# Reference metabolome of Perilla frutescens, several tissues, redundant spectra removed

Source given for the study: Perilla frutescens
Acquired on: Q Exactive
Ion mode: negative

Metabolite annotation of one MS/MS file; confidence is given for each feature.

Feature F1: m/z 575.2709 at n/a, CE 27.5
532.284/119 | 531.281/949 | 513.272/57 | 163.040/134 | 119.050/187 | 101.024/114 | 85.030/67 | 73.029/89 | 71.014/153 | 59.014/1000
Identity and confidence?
Composition C27H43O13-; not identified further. Estimated probability 0.97.
Peaks: 59.014 C2H3O2- | 71.014 C3H3O2- | 73.029 C3H5O2- | 85.030 C4H5O2- | 101.024 C4H5O3- | 119.050 C8H7O- | 163.040 C9H7O3- | 513.272 C26H41O10- loss of CH2O3 | 531.281 C26H43O11- loss of CO2

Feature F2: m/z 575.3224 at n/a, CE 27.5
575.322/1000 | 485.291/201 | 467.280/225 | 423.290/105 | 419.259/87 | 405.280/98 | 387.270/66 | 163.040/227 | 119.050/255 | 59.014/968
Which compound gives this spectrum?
Ion C32H47O9-, likely [M-H]- of C32H48O9; structure open. Estimated probability 0.96.
Peaks: 59.014 C2H3O2- | 119.050 C8H7O- | 163.040 C9H7O3- | 485.291 C29H41O6- loss of C3H6O3 | 575.322 C32H47O9- (precursor)

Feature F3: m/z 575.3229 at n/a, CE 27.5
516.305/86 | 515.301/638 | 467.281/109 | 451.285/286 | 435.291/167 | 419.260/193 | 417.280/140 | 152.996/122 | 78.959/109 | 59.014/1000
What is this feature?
Composition C32H47O9-; not identified further. Estimated probability 1.00.
Peaks: 59.014 C2H3O2- | 417.280 C29H37O2- | 435.291 C29H39O3- | 451.285 C29H39O4- | 467.281 C29H39O5-

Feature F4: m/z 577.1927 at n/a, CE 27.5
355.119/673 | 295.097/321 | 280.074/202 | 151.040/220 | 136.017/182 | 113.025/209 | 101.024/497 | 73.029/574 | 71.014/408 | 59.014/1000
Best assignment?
Ion C28H33O13-, likely [M-H]- of C28H34O13; structure open. Estimated probability 0.95.
Peaks: 59.014 C2H3O2- | 71.014 C3H3O2- | 73.029 C3H5O2- | 101.024 C4H5O3- | 113.025 C5H5O3- | 136.017 C7H4O3-• | 151.040 C8H7O3- | 280.074 C17H12O4-• | 295.097 C18H15O4- | 355.119 C20H19O6-

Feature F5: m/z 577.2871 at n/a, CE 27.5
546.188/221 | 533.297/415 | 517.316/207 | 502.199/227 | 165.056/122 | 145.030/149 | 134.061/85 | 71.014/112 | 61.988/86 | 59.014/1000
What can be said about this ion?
Composition C27H45O13-; not identified further. Estimated probability 0.96.
Peaks: 59.014 C2H3O2- | 71.014 C3H3O2- | 145.030 C9H5O2- | 165.056 C9H9O3- | 533.297 C26H45O11- loss of CO2

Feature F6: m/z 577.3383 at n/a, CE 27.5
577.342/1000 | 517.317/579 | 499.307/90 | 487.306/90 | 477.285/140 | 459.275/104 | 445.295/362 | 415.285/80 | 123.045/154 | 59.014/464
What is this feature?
Composition C32H49O9-; not identified further. Estimated probability 0.99.
Peaks: 59.014 C2H3O2- | 123.045 C7H7O2- | 459.275 C27H39O6- | 477.285 C27H41O7- | 487.306 C29H43O6- loss of C3H6O3 | 499.307 C30H43O6- loss of C2H6O3 | 517.317 C30H45O7- loss of C2H4O2 | 577.342 C32H49O9- (precursor)

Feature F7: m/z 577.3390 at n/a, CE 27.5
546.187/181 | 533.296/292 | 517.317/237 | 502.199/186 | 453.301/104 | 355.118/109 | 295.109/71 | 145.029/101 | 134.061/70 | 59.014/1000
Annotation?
Composition C32H49O9-; not identified further. Estimated probability 0.98.
Peaks: 59.014 C2H3O2- | 145.029 C9H5O2- | 453.301 C29H41O4-

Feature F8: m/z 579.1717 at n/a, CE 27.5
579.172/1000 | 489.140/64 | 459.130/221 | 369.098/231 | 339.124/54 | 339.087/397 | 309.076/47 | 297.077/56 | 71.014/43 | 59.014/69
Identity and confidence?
Ion C27H31O14-, likely [M-H]- of C27H32O14; structure open. Estimated probability 1.00.
Peaks: 59.014 C2H3O2- | 71.014 C3H3O2- | 297.077 C17H13O5- | 339.087 C19H15O6- | 339.124 C20H19O5- | 369.098 C20H17O7- | 459.130 C23H23O10- | 489.140 C24H25O11- loss of C3H6O3 | 579.172 C27H31O14- (precursor)
Possible structures for C27H32O14 [M-H]- (probability): 0.44 O=C1CC(c2ccccc2)Oc2c1c(O)c(C1OC(CO)C(O)C(O)C1O)c(O)c2C1OC(CO)C(O)C(O)C1O | 0.08 O=C(C=Cc1ccccc1)c1c(O)c(C2OC(CO)C(O)C(O)C2O)c(O)c(C2OC(CO)C(O)C(O)C2O)c1O (in silico) | 0.48 something else

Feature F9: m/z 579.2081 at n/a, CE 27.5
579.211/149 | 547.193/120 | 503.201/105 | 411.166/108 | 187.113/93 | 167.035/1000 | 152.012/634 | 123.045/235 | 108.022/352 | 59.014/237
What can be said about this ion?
Ion C28H35O13-, likely [M-H]- of C28H36O13; structure open. Estimated probability 0.95.
Peaks: 59.014 C2H3O2- | 108.022 C6H4O2-• | 123.045 C7H7O2- | 152.012 C7H4O4-• | 167.035 C8H7O4- | 187.113 C13H15O- | 411.166 C20H27O9- | 579.211 C28H35O13- (precursor)

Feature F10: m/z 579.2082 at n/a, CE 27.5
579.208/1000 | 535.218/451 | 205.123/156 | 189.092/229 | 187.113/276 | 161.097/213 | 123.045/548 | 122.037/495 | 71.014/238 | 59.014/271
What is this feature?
Ion C28H35O13-, likely [M-H]- of C28H36O13; structure open. Estimated probability 0.98.
Peaks: 59.014 C2H3O2- | 71.014 C3H3O2- | 122.037 C7H6O2-• | 123.045 C7H7O2- | 161.097 C11H13O- | 187.113 C13H15O- | 189.092 C12H13O2- | 205.123 C13H17O2- | 535.218 C27H35O11- loss of CO2 | 579.208 C28H35O13- (precursor)

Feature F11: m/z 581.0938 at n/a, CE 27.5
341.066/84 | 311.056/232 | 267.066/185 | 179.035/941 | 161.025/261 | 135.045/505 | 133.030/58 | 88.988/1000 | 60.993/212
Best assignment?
Ion C28H21O14-, likely [M-H]- of C28H22O14; structure open. Estimated probability 0.97.
Peaks: 60.993 CHO3- | 88.988 C2HO4- | 133.030 C8H5O2- | 135.045 C8H7O2- | 161.025 C9H5O3- | 179.035 C9H7O4- | 267.066 C16H11O4- | 311.056 C17H11O6-

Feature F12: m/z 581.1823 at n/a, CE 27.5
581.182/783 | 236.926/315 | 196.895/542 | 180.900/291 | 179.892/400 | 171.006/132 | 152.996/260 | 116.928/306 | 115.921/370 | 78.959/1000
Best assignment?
No annotation.
